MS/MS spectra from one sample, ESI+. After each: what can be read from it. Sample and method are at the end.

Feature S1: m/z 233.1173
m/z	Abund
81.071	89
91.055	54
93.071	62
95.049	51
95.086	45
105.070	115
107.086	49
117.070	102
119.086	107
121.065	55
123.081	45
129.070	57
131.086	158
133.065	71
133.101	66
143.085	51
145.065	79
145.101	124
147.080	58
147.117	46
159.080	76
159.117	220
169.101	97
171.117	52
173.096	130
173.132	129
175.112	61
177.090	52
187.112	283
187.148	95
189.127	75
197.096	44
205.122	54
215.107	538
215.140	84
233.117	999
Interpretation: The ion is C14H17O3+. Elutes at 8.7 min.
Peak assignments: 81.071 C6H9+; 91.055 C7H7+; 93.071 C7H9+; 95.049 C6H7O+; 95.086 C7H11+; 105.070 C8H9+; 107.086 C8H11+; 117.070 C9H9+; 119.086 C9H11+; 121.065 C8H9O+; 123.081 C8H11O+; 129.070 C10H9+; 131.086 C10H11+; 133.065 C9H9O+; 143.085 C11H11+ loss of C3H6O3; 145.065 C10H9O+ loss of C4H8O2; 147.080 C10H11O+ loss of C4H6O2; 147.117 C11H15+ loss of C3H2O3; 159.080 C11H11O+ loss of C3H6O2; 169.101 C13H13+ loss of CH2O2 + H2O; 171.117 C13H15+ loss of CH2O3; 175.112 C12H15O+ loss of C2H2O2; 187.112 C13H15O+ loss of CH2O2; 189.127 C13H17O+ loss of CO2; 197.096 C14H13O+ loss of 2 H2O; 205.122 C13H17O2+ loss of CO; 215.107 C14H15O2+ loss of H2O; 233.117 C14H17O3+ precursor

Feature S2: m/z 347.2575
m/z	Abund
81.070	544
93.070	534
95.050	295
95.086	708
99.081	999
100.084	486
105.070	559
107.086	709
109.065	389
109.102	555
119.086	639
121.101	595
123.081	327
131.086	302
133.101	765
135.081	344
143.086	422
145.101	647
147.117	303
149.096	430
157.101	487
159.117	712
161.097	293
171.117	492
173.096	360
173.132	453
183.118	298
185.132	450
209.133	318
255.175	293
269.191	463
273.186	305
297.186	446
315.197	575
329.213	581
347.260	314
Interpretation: Likely formula C22H34O3 ([M+H]+, ion C22H35O3+). Elutes at 10.4 min.
Peak assignments: 81.070 C6H9+; 93.070 C7H9+; 95.050 C6H7O+; 95.086 C7H11+; 99.081 C6H11O+; 105.070 C8H9+; 107.086 C8H11+; 109.065 C7H9O+; 109.102 C8H13+; 119.086 C9H11+; 123.081 C8H11O+; 131.086 C10H11+; 135.081 C9H11O+; 143.086 C11H11+; 147.117 C11H15+; 149.096 C10H13O+; 171.117 C13H15+; 173.132 C13H17+; 183.118 C14H15+; 185.132 C14H17+; 269.191 C19H25O+ loss of C3H10O2; 273.186 C18H25O2+ loss of C4H10O; 347.260 C22H35O3+ precursor

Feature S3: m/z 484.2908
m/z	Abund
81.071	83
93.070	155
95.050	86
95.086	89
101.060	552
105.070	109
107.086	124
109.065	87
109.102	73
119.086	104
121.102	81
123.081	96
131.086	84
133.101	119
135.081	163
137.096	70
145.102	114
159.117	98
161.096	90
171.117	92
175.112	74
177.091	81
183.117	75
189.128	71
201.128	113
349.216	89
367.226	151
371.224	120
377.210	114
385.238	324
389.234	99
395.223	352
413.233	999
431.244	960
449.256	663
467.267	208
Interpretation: Likely formula C25H38O8 ([M+NH4]+, ion C25H42NO8+). Elutes at 8.8 min.
Peak assignments: 81.071 C6H9+; 93.070 C7H9+; 95.050 C6H7O+; 95.086 C7H11+; 101.060 C5H9O2+; 105.070 C8H9+; 107.086 C8H11+; 109.065 C7H9O+; 109.102 C8H13+; 119.086 C9H11+; 123.081 C8H11O+; 131.086 C10H11+; 135.081 C9H11O+; 137.096 C9H13O+; 171.117 C13H15+; 175.112 C12H15O+; 177.091 C11H13O2+; 183.117 C14H15+; 189.128 C13H17O+; 201.128 C14H17O+; 371.224 C23H31O4+; 385.238 C24H33O4+ loss of CH9NO4; 389.234 C23H33O5+ loss of C2H9NO3; 395.223 C25H31O4+ loss of H11NO4; 413.233 C25H33O5+ loss of H9NO3; 431.244 C25H35O6+ loss of 2 H2O + NH3; 449.256 C25H37O7+ loss of H2O + NH3

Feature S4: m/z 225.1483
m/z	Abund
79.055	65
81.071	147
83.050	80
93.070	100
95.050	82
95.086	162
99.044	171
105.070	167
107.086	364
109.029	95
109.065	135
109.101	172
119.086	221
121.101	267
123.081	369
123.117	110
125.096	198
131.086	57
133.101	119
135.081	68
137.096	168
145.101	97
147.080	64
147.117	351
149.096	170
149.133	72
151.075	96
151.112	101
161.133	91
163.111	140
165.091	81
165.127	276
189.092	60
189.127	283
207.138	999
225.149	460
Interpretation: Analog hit: FA 18:2;O3 | [M+H-2H2O]+ | delta -68.0626 | -C5H8. That gives C13H21O3+. The scaffold is a hypothesis. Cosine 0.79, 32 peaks. Elutes at 9.5 min.
Peak assignments: 79.055 C6H7+; 81.071 C6H9+; 83.050 C5H7O+; 93.070 C7H9+; 95.050 C6H7O+; 95.086 C7H11+; 105.070 C8H9+; 107.086 C8H11+; 109.065 C7H9O+; 109.101 C8H13+; 119.086 C9H11+; 123.081 C8H11O+; 123.117 C9H15+; 125.096 C8H13O+; 131.086 C10H11+ loss of C3H10O3; 135.081 C9H11O+ loss of C4H10O2; 137.096 C9H13O+ loss of C4H8O2; 147.117 C11H15+ loss of C2H6O3; 149.096 C10H13O+ loss of C3H8O2; 149.133 C11H17+ loss of C2H4O3; 151.112 C10H15O+ loss of C3H6O2; 161.133 C12H17+ loss of CH2O2 + H2O; 163.111 C11H15O+ loss of C2H6O2; 189.127 C13H17O+ loss of 2 H2O; 207.138 C13H19O2+ loss of H2O; 225.149 C13H21O3+ precursor

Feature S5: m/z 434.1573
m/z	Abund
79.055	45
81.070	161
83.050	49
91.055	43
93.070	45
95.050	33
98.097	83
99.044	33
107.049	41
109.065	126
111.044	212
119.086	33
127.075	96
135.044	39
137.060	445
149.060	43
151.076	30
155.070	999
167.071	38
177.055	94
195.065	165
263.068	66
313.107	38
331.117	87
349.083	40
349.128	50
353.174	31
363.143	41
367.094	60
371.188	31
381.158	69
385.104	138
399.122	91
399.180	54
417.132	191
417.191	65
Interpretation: Likely formula C19H25ClO8 ([M+NH4]+, ion C19H29ClNO8+). Elutes at 7.0 min.
Peak assignments: 79.055 C6H7+; 81.070 C6H9+; 83.050 C5H7O+; 91.055 C7H7+; 93.070 C7H9+; 107.049 C7H7O+; 109.065 C7H9O+; 111.044 C6H7O2+; 127.075 C7H11O2+; 137.060 C8H9O2+; 149.060 C9H9O2+; 155.070 C8H11O3+; 177.055 C10H9O3+; 195.065 C10H11O4+; 263.068 C11H16ClO5+; 331.117 C12H24ClO8+; 399.122 C19H24ClO7+ loss of H2O + NH3; 417.132 C19H26ClO8+ loss of NH3

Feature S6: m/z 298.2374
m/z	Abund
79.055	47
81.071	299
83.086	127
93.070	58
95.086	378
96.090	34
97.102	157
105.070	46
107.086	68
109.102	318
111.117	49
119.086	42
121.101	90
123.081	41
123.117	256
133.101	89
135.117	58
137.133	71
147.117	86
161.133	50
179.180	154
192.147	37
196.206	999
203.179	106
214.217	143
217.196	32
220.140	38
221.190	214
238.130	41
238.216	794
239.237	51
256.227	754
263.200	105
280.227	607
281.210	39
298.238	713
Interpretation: The ion is C17H32NO3+. Elutes at 10.1 min.
Peak assignments: 79.055 C6H7+; 81.071 C6H9+; 83.086 C6H11+; 93.070 C7H9+; 95.086 C7H11+; 97.102 C7H13+; 105.070 C8H9+; 107.086 C8H11+; 109.102 C8H13+; 111.117 C8H15+; 119.086 C9H11+; 123.081 C8H11O+; 123.117 C9H15+; 135.117 C10H15+; 137.133 C10H17+; 147.117 C11H15+; 161.133 C12H17+; 179.180 C13H23+; 196.206 C13H26N+; 203.179 C15H23+ loss of C2H9NO3; 214.217 C13H28NO+ loss of C4H4O2; 221.190 C15H25O+ loss of C2H7NO2; 238.216 C15H28NO+ loss of C2H4O2; 239.237 C16H31O+ loss of CHNO2; 256.227 C15H30NO2+ loss of C2H2O; 280.227 C17H30NO2+ loss of H2O; 298.238 C17H32NO3+ precursor

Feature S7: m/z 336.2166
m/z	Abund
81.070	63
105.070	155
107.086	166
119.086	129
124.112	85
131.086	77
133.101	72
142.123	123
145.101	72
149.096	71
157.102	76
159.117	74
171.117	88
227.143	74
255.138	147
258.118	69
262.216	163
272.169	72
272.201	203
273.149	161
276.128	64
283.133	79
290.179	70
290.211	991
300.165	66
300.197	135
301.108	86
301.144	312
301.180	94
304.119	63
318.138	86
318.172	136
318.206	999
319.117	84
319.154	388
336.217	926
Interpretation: The ion is C19H30NO4+. Elutes at 6.8 min.
Peak assignments: 81.070 C6H9+; 105.070 C8H9+; 107.086 C8H11+; 119.086 C9H11+; 124.112 C8H14N+; 131.086 C10H11+; 142.123 C8H16NO+; 149.096 C10H13O+; 171.117 C13H15+; 227.143 C16H19O+; 255.138 C17H19O2+ loss of C2H11NO2; 262.216 C17H28NO+ loss of C2H2O3; 272.201 C18H26NO+ loss of CH2O2 + H2O; 273.149 C17H21O3+ loss of C2H9NO; 300.197 C19H26NO2+ loss of 2 H2O; 301.180 C19H25O3+ loss of H2O + NH3; 318.206 C19H28NO3+ loss of H2O; 336.217 C19H30NO4+ precursor

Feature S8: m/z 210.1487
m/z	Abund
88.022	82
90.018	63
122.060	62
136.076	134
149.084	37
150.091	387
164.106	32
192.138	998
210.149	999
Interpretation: Likely formula C12H19NO2 ([M+H]+, ion C12H20NO2+). Elutes at 7.4 min.
Peak assignments: 122.060 C7H8NO+ loss of C5H12O; 136.076 C8H10NO+ loss of C4H10O; 150.091 C9H12NO+ loss of C3H8O; 192.138 C12H18NO+ loss of H2O; 210.149 C12H20NO2+ precursor

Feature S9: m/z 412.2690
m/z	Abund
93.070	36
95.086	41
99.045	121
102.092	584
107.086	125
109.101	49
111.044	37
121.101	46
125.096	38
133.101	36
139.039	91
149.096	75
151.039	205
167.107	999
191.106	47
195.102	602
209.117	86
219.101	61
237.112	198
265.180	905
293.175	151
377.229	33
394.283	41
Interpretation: The ion is C22H38NO6+. Elutes at 10.4 min.
Peak assignments: 95.086 C7H11+; 99.045 C5H7O2+; 107.086 C8H11+; 109.101 C8H13+; 139.039 C7H7O3+; 149.096 C10H13O+; 151.039 C8H7O3+; 167.107 C10H15O2+; 191.106 C12H15O2+; 195.102 C11H15O3+; 219.101 C13H15O3+; 237.112 C13H17O4+; 265.180 C16H25O3+; 293.175 C17H25O4+

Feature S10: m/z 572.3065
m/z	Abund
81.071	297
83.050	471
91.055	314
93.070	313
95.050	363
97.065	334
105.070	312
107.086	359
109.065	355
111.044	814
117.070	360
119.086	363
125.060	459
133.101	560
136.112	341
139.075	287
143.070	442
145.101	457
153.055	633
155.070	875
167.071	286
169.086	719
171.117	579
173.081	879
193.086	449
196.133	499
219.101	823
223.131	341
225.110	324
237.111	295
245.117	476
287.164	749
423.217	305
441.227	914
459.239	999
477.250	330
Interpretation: The ion is C28H46NO11+. Elutes at 6.7 min.
Peak assignments: 81.071 C6H9+; 83.050 C5H7O+; 91.055 C7H7+; 93.070 C7H9+; 95.050 C6H7O+; 97.065 C6H9O+; 105.070 C8H9+; 107.086 C8H11+; 109.065 C7H9O+; 111.044 C6H7O2+; 117.070 C9H9+; 119.086 C9H11+; 125.060 C7H9O2+; 139.075 C8H11O2+; 143.070 C7H11O3+; 153.055 C8H9O3+; 155.070 C8H11O3+; 167.071 C9H11O3+; 169.086 C9H13O3+; 171.117 C13H15+; 173.081 C8H13O4+; 193.086 C11H13O3+; 196.133 C11H18NO2+; 219.101 C13H15O3+; 245.117 C15H17O3+; 287.164 C18H23O3+; 423.217 C26H31O5+; 441.227 C26H33O6+; 459.239 C26H35O7+; 477.250 C26H37O8+ loss of C2H9NO3

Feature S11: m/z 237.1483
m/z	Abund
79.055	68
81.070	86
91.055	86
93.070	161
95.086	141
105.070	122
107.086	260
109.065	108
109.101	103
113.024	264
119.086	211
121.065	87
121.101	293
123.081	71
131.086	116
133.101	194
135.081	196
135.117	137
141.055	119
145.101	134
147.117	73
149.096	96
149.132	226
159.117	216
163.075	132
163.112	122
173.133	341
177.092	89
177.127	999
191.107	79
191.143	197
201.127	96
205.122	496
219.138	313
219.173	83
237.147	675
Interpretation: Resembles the [M+H]+ spectrum of 3a-hydroxy-3,5a,9-trimethyl-2H,3H,3aH,4H,5H,5aH,6H,7H,8H,9bH-naphtho[1,2-b]furan-2-one (CC1=C2C3OC(=O)C(C)C3(O)CCC2(C)CCC1, m/z 251.1642); the precursor differs by -CH2. Formula C14H20O3, [M+H]+. The scaffold is a hypothesis. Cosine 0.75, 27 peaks. Elutes at 9.4 min.
Peak assignments: 79.055 C6H7+; 81.070 C6H9+; 91.055 C7H7+; 93.070 C7H9+; 95.086 C7H11+; 105.070 C8H9+; 107.086 C8H11+; 109.065 C7H9O+; 109.101 C8H13+; 119.086 C9H11+; 121.065 C8H9O+; 123.081 C8H11O+; 131.086 C10H11+; 135.081 C9H11O+; 135.117 C10H15+; 147.117 C11H15+ loss of C3H6O3; 149.096 C10H13O+ loss of C4H8O2; 149.132 C11H17+ loss of C3H4O3; 163.112 C11H15O+ loss of C3H6O2; 173.133 C13H17+ loss of CH2O2 + H2O; 177.127 C12H17O+ loss of C2H4O2; 191.143 C13H19O+ loss of CH2O2; 201.127 C14H17O+ loss of 2 H2O; 219.138 C14H19O2+ loss of H2O; 237.147 C14H21O3+ precursor

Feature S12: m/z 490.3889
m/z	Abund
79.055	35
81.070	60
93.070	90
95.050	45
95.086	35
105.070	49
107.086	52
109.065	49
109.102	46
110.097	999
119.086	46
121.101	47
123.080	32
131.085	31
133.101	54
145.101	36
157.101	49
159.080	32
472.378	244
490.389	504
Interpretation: The ion is C30H52NO4+. Elutes at 8.9 min.
Peak assignments: 81.070 C6H9+; 93.070 C7H9+; 95.050 C6H7O+; 105.070 C8H9+; 107.086 C8H11+; 109.065 C7H9O+; 109.102 C8H13+; 110.097 C7H12N+; 119.086 C9H11+; 472.378 C30H50NO3+ loss of H2O; 490.389 C30H52NO4+ precursor

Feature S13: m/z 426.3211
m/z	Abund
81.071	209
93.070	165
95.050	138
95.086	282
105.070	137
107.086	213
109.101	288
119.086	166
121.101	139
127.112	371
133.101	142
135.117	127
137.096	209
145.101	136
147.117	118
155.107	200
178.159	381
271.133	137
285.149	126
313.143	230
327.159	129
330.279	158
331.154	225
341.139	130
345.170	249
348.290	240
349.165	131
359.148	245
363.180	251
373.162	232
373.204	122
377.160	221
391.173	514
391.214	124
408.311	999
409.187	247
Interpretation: The ion is C24H44NO5+. Elutes at 7.2 min.
Peak assignments: 81.071 C6H9+; 93.070 C7H9+; 95.050 C6H7O+; 95.086 C7H11+; 105.070 C8H9+; 107.086 C8H11+; 109.101 C8H13+; 119.086 C9H11+; 127.112 C8H15O+; 135.117 C10H15+; 137.096 C9H13O+; 147.117 C11H15+; 155.107 C9H15O2+; 178.159 C12H20N+; 330.279 C22H36NO+ loss of C2H8O4; 348.290 C22H38NO2+ loss of C2H6O3; 408.311 C24H42NO4+ loss of H2O

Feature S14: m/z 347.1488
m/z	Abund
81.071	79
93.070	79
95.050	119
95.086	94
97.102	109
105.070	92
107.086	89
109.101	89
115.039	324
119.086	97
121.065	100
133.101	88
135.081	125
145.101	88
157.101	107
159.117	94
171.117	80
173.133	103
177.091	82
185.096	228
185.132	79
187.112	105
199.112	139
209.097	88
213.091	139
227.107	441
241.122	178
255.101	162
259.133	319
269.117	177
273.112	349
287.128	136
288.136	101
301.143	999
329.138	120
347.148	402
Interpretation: Likely formula C19H22O6 ([M+H]+, ion C19H23O6+). Elutes at 9.8 min.
Peak assignments: 81.071 C6H9+; 93.070 C7H9+; 95.050 C6H7O+; 95.086 C7H11+; 97.102 C7H13+; 105.070 C8H9+; 107.086 C8H11+; 109.101 C8H13+; 115.039 C5H7O3+; 119.086 C9H11+; 121.065 C8H9O+; 135.081 C9H11O+; 171.117 C13H15+; 173.133 C13H17+; 177.091 C11H13O2+; 185.096 C13H13O+; 185.132 C14H17+; 187.112 C13H15O+; 199.112 C14H15O+; 209.097 C15H13O+; 213.091 C14H13O2+; 227.107 C15H15O2+; 241.122 C16H17O2+; 255.101 C16H15O3+ loss of C3H8O3; 259.133 C16H19O3+ loss of C3H4O3; 269.117 C17H17O3+ loss of C2H6O3; 273.112 C16H17O4+ loss of C3H6O2; 287.128 C17H19O4+ loss of C2H4O2; 288.136 C17H20O4+•; 301.143 C18H21O4+ loss of CH2O2; 347.148 C19H23O6+ precursor

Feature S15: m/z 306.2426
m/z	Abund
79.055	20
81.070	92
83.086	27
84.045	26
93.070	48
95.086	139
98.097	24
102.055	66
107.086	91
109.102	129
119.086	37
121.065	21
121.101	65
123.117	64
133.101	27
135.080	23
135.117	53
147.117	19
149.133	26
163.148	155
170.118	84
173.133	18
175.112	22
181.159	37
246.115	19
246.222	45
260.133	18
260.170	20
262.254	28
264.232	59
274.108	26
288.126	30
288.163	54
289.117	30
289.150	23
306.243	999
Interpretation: The ion is C19H32NO2+. Elutes at 6.6 min.
Peak assignments: 79.055 C6H7+; 81.070 C6H9+; 83.086 C6H11+; 84.045 C4H6NO+; 93.070 C7H9+; 95.086 C7H11+; 98.097 C6H12N+; 102.055 C4H8NO2+; 107.086 C8H11+; 109.102 C8H13+; 119.086 C9H11+; 121.065 C8H9O+; 123.117 C9H15+; 135.080 C9H11O+; 135.117 C10H15+; 147.117 C11H15+; 149.133 C11H17+; 163.148 C12H19+; 170.118 C9H16NO2+; 173.133 C13H17+; 175.112 C12H15O+; 181.159 C12H21O+; 246.222 C17H28N+ loss of C2H4O2; 262.254 C18H32N+ loss of CO2; 306.243 C19H32NO2+ precursor

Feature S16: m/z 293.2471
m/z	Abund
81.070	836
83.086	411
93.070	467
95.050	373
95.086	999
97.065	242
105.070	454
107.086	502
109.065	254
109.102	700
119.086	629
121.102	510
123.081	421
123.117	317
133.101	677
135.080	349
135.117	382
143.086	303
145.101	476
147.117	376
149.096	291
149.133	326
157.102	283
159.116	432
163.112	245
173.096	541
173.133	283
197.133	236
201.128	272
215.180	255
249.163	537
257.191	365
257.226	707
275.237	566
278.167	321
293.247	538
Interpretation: Likely formula C19H32O2 ([M+H]+, ion C19H33O2+). Elutes at 10.8 min.
Peak assignments: 81.070 C6H9+; 83.086 C6H11+; 93.070 C7H9+; 95.050 C6H7O+; 95.086 C7H11+; 97.065 C6H9O+; 105.070 C8H9+; 107.086 C8H11+; 109.065 C7H9O+; 109.102 C8H13+; 119.086 C9H11+; 123.081 C8H11O+; 123.117 C9H15+; 135.080 C9H11O+; 135.117 C10H15+; 143.086 C11H11+; 147.117 C11H15+; 149.096 C10H13O+; 149.133 C11H17+; 163.112 C11H15O+; 215.180 C16H23+ loss of C3H10O2; 257.226 C19H29+ loss of 2 H2O; 275.237 C19H31O+ loss of H2O; 293.247 C19H33O2+ precursor

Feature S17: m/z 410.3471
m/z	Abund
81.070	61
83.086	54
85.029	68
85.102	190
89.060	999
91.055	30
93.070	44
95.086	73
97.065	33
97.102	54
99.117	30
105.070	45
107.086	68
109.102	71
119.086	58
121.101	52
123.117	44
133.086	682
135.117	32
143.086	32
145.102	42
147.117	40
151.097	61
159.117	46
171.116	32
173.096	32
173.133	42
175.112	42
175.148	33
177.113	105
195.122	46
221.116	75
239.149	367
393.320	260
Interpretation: Likely formula C21H44O6 ([M+NH4]+, ion C21H48NO6+). Elutes at 10.6 min.
Ranked candidates for C21H44O6 [M+NH4]+: 2-[2-[2-[2-(2-undecoxyethoxy)ethoxy]ethoxy]ethoxy]ethanol, CCCCCCCCCCCOCCOCCOCCOCCOCCO 0.22; CCCCCCCCCC(C)OCCOCCOCCOCCOCCO 0.13; none of these 0.65
Peak assignments: 81.070 C6H9+; 83.086 C6H11+; 85.029 C4H5O2+; 85.102 C6H13+; 93.070 C7H9+; 95.086 C7H11+; 97.102 C7H13+; 105.070 C8H9+; 107.086 C8H11+; 109.102 C8H13+; 119.086 C9H11+; 123.117 C9H15+; 151.097 C6H15O4+; 173.133 C13H17+; 175.112 C12H15O+; 239.149 C10H23O6+

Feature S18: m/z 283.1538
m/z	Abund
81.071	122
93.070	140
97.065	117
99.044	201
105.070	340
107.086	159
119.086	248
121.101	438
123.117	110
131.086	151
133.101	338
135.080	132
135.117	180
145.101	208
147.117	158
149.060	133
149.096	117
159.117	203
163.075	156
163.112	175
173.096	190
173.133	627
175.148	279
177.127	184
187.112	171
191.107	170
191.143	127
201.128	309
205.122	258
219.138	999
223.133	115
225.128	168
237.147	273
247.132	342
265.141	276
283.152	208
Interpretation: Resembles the [M+H]+ spectrum of Burrodin (C=C1C(=O)OC2CC(C)C3C(O)CC(=O)C3(C)CC12, m/z 265.1434); the precursor differs by +H2O. Ion formula C15H23O5+. The scaffold is a hypothesis. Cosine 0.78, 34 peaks. Elutes at 8.4 min.
Peak assignments: 81.071 C6H9+; 93.070 C7H9+; 105.070 C8H9+; 107.086 C8H11+; 119.086 C9H11+; 131.086 C10H11+; 135.080 C9H11O+; 135.117 C10H15+; 147.117 C11H15+; 149.096 C10H13O+; 163.112 C11H15O+; 173.133 C13H17+; 177.127 C12H17O+; 187.112 C13H15O+ loss of C2H8O4; 191.107 C12H15O2+ loss of C3H8O3; 191.143 C13H19O+ loss of C2H4O4; 201.128 C14H17O+ loss of CH6O4; 205.122 C13H17O2+ loss of C2H6O3; 219.138 C14H19O2+ loss of CH2O2 + H2O; 223.133 C13H19O3+ loss of C2H4O2; 283.152 C15H23O5+ precursor

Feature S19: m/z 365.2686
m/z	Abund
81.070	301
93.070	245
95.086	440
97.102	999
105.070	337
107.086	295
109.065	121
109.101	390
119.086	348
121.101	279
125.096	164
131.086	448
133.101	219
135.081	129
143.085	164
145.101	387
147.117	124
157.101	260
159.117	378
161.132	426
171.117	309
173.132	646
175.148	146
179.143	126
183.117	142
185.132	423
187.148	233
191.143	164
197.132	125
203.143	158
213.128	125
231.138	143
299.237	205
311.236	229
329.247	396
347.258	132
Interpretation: Likely formula C22H36O4 ([M+H]+, ion C22H37O4+). Elutes at 9.8 min.
Peak assignments: 81.070 C6H9+; 93.070 C7H9+; 95.086 C7H11+; 97.102 C7H13+; 105.070 C8H9+; 107.086 C8H11+; 109.065 C7H9O+; 109.101 C8H13+; 119.086 C9H11+; 125.096 C8H13O+; 131.086 C10H11+; 135.081 C9H11O+; 143.085 C11H11+; 147.117 C11H15+; 161.132 C12H17+; 171.117 C13H15+; 173.132 C13H17+; 175.148 C13H19+; 179.143 C12H19O+; 183.117 C14H15+; 185.132 C14H17+; 187.148 C14H19+; 191.143 C13H19O+; 197.132 C15H17+; 203.143 C14H19O+; 347.258 C22H35O3+ loss of H2O

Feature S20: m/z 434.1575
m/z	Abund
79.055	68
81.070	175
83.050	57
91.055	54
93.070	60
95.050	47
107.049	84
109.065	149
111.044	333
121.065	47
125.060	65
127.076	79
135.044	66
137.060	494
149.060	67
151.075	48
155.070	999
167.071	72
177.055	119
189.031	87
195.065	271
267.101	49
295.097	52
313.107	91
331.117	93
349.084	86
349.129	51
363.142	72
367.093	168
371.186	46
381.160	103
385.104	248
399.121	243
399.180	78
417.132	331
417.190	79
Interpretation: Likely formula C19H25ClO8 ([M+NH4]+, ion C19H29ClNO8+). Elutes at 7.6 min.
Peak assignments: 79.055 C6H7+; 81.070 C6H9+; 83.050 C5H7O+; 91.055 C7H7+; 93.070 C7H9+; 95.050 C6H7O+; 107.049 C7H7O+; 109.065 C7H9O+; 111.044 C6H7O2+; 121.065 C8H9O+; 125.060 C7H9O2+; 127.076 C7H11O2+; 135.044 C8H7O2+; 137.060 C8H9O2+; 149.060 C9H9O2+; 151.075 C9H11O2+; 155.070 C8H11O3+; 167.071 C9H11O3+; 177.055 C10H9O3+; 189.031 C8H10ClO3+; 195.065 C10H11O4+; 267.101 C11H20ClO5+; 331.117 C12H24ClO8+; 349.084 C18H18ClO5+ loss of CH11NO3; 399.121 C19H24ClO7+ loss of H2O + NH3; 417.132 C19H26ClO8+ loss of NH3

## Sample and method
Source given for the study: environmental samples
Acquired on: Q Exactive
Preparation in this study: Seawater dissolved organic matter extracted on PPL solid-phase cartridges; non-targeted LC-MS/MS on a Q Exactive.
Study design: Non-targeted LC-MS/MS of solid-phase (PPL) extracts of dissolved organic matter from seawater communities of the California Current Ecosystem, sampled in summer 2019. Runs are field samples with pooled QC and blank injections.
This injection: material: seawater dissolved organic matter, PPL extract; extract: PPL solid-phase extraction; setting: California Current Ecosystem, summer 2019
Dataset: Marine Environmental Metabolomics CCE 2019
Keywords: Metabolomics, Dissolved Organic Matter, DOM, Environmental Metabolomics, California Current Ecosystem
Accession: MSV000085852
